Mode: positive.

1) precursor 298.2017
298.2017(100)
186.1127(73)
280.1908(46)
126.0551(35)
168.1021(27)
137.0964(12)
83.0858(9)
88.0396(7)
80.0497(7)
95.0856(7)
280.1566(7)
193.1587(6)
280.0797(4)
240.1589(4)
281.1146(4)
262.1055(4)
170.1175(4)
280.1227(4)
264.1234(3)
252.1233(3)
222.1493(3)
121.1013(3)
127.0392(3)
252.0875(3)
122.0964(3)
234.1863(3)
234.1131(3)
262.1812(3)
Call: Ion formula C16H28NO4+; adduct and structure open. Observed at 126 s.

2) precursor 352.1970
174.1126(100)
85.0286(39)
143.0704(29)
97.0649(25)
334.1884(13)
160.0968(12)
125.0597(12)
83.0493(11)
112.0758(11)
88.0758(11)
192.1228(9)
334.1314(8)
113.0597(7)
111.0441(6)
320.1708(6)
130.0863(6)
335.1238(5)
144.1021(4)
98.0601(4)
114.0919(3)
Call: Tentative composition C15H30NO8+. Observed at 143 s.

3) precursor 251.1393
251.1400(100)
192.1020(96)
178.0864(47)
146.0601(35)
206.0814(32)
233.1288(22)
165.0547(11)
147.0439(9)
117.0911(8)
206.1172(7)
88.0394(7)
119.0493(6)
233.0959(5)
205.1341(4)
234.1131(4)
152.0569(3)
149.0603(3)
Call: Ion formula C13H19N2O3+; adduct and structure open. Observed at 150 s.

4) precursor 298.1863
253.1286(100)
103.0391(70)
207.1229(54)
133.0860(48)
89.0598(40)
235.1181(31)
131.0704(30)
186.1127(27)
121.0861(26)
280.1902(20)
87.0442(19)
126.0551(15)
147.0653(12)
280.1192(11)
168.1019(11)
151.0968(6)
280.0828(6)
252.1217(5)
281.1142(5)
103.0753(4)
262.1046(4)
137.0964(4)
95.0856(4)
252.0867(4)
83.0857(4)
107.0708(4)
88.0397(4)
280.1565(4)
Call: Ion formula C12H28NO7+; adduct and structure open. Observed at 151 s.

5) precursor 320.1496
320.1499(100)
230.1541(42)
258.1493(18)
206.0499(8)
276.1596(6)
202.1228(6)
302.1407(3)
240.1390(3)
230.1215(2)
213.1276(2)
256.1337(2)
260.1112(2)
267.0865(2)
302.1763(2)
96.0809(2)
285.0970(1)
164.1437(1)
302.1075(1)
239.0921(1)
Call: C17H22NO5+; most likely C17H21NO5 as [M+H]+. No structure assigned. Observed at 145 s.

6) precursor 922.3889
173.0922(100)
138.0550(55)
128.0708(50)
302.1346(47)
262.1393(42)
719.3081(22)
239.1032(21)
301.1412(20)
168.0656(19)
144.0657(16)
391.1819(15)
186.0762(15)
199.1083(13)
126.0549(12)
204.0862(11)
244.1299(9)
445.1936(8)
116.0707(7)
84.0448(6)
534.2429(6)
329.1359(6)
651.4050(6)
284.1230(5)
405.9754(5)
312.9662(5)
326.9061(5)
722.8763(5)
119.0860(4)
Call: Level 3: C37H59N7O20 | [M+H]+ | (NAG)(anNAM)-AemA or isomer | CC(=O)NC1C(OC2C3COC(O3)C(NC(C)=O)C2OC(C)C(=O)NC(C)C(=O)NC(CCC(=O)NC(CCCC(N)C(=O)O)C(=O)NC(C)C(=O)O)C(=O)O)OC(CO)C(O)C1O. Observed at 148 s.

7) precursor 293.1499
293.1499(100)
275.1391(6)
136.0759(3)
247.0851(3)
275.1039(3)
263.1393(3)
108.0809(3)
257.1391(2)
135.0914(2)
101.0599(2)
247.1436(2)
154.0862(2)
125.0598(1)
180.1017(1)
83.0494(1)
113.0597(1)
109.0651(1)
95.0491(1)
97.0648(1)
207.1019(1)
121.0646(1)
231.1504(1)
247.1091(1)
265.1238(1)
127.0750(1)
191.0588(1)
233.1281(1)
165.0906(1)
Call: Fragment formulas: 275.1391 C15H19N2O3+, 263.1393 C14H19N2O3+, 136.0759 C8H10NO+, 108.0809 C7H10N+. Ion formula C15H21N2O4+; adduct and structure open. Observed at 144 s.

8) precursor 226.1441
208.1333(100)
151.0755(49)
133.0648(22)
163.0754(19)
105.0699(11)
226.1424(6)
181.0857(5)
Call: C12H20NO3+; most likely C12H19NO3 as [M+H]+. No structure assigned. Observed at 141 s.

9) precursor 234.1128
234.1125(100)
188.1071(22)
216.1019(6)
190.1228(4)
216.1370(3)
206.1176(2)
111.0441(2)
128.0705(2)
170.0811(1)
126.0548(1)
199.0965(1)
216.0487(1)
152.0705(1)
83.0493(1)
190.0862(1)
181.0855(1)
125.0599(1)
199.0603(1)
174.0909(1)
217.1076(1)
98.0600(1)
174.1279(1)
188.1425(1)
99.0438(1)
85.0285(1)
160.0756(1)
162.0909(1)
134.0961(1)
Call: Assigned ions: 216.1019 C13H14NO2+, 206.1176 C12H16NO2+, 190.1228 C12H16NO+, 188.1071 C12H14NO+. Ion formula C13H16NO3+; adduct and structure open. Observed at 126 s.

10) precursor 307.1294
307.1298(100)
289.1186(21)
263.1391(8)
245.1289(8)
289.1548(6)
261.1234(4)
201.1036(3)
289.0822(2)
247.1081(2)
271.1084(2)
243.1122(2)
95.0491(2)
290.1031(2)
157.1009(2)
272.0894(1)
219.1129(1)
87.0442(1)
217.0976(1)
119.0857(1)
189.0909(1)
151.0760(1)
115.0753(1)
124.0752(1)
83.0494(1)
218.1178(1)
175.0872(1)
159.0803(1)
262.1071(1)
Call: Ion formula C15H19N2O5+; adduct and structure open. Observed at 138 s.

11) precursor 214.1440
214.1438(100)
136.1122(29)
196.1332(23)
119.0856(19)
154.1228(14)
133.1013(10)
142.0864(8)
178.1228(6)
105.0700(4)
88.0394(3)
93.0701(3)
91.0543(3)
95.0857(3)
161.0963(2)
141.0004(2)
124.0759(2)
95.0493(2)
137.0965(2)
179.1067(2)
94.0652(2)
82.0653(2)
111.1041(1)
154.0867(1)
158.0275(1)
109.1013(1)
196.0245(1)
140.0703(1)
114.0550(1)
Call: Ion formula C11H20NO3+; adduct and structure open. Observed at 139 s.

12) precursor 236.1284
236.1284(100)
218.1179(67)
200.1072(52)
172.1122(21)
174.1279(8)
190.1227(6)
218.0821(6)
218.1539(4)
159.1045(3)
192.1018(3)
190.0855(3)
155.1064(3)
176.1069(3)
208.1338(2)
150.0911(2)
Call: Main product ions: 218.1179 C13H16NO2+, 200.1072 C13H14NO+, 174.1279 C12H16N+, 172.1122 C12H14N+. C13H18NO3+; most likely C13H17NO3 as [M+H]+. No structure assigned. Observed at 146 s.
Candidates for C13H17NO3 [M+H]+, with the chance of each: Virosine B, O=C1C=C2CC3C(O)CC2(O1)C1CCCCN31, p=8% | O=C1C=C2CC(O)C3CC2(O1)C1CCCCN31, p=4% | none of these, p=88%

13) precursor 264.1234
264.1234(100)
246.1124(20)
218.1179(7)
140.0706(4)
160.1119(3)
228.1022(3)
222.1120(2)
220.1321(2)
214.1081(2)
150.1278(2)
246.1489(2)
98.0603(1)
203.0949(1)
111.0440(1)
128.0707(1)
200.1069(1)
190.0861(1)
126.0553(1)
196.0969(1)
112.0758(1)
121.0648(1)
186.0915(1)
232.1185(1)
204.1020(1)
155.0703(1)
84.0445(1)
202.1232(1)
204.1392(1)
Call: Ion formula C14H18NO4+; adduct and structure open. Observed at 128 s.

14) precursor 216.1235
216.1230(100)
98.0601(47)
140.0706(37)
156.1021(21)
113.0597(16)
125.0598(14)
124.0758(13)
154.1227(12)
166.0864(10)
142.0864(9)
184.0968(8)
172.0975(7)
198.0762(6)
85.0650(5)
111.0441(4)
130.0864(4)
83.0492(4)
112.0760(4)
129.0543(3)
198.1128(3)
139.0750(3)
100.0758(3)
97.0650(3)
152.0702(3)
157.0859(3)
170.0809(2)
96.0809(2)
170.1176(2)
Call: Peaks explained: 156.1021 C8H14NO2+, 140.0706 C7H10NO2+, 125.0598 C7H9O2+, 124.0758 C7H10NO+, 113.0597 C6H9O2+, 98.0601 C5H8NO+. Ion formula C10H18NO4+; adduct and structure open. Observed at 136 s.

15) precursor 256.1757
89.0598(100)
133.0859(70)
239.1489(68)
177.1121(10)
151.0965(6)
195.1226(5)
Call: C10H22O6, seen as [M+NH4]+; assigned to pentaethylene glycol, OCCOCCOCCOCCOCCO. Observed at 148 s.
Candidates for C10H22O6 [M+NH4]+, with the chance of each: pentaethylene glycol, OCCOCCOCCOCCOCCO, p=91% | none of these, p=9%

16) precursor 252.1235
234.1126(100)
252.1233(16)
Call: C13H18NO4+; most likely C13H17NO4 as [M+H]+. No structure assigned. Observed at 139 s.

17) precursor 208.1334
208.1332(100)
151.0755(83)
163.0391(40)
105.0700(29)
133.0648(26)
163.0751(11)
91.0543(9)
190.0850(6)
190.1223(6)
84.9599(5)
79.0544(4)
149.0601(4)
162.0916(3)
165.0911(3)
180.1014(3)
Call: Assigned ions: 163.0751 C10H11O2+, 151.0755 C9H11O2+, 133.0648 C9H9O+, 105.0700 C8H9+. Ion formula C12H18NO2+; adduct and structure open. Observed at 134 s.

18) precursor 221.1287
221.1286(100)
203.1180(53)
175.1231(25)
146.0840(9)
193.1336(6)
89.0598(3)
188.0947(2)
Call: Fragment formulas: 203.1180 C12H15N2O+, 193.1336 C11H17N2O+, 175.1231 C11H15N2+. C12H17N2O2+; most likely C12H16N2O2 as [M+H]+. No structure assigned. Observed at 147 s.

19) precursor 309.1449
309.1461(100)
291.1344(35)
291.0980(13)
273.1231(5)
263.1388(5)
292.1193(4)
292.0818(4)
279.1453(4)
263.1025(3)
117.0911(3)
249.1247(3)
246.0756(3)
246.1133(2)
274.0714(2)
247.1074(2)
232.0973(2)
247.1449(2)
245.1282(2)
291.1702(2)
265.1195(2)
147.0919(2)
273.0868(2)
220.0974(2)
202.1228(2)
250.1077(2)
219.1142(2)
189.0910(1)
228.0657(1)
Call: Ion formula C15H21N2O5+; adduct and structure open. Observed at 142 s.

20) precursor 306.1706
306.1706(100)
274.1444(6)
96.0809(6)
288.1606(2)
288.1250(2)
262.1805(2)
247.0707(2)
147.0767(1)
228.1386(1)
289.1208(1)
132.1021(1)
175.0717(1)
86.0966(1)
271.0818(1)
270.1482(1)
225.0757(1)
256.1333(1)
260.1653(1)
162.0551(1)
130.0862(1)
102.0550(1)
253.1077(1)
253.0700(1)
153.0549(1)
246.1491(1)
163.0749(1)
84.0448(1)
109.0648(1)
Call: Ion formula C17H24NO4+; adduct and structure open. Observed at 121 s.

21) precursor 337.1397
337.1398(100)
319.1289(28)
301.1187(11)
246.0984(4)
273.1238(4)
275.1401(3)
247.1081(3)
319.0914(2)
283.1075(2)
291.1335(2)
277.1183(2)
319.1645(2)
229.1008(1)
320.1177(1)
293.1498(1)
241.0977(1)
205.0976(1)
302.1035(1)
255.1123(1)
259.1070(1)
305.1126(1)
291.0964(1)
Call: Main product ions: 319.1289 C16H19N2O5+, 301.1187 C16H17N2O4+, 275.1401 C15H19N2O3+, 273.1238 C15H17N2O3+, 247.1081 C13H15N2O3+, 246.0984 C10H16NO6+. C16H21N2O6+; most likely C16H20N2O6 as [M+H]+. No structure assigned. Observed at 141 s.

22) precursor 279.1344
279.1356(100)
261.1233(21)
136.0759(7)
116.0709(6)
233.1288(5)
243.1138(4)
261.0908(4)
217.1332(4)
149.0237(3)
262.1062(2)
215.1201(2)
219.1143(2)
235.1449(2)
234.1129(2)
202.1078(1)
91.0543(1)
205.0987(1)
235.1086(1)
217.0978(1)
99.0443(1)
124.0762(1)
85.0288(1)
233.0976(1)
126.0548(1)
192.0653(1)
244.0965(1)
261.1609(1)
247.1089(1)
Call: Fragment formulas: 261.1233 C14H17N2O3+, 136.0759 C8H10NO+. Ion formula C14H19N2O4+; adduct and structure open. Observed at 134 s.

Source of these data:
Source given for the study: environmental samples
Mass spectrometer: Q Exactive
Preparation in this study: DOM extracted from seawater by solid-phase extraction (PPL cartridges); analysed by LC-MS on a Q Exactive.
Method: Q Exactive LC-MS
Setting: coral reef
Material: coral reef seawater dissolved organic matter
Extract: solid-phase extraction (PPL)
Project: DOM - Curacao Coral Reef
MassIVE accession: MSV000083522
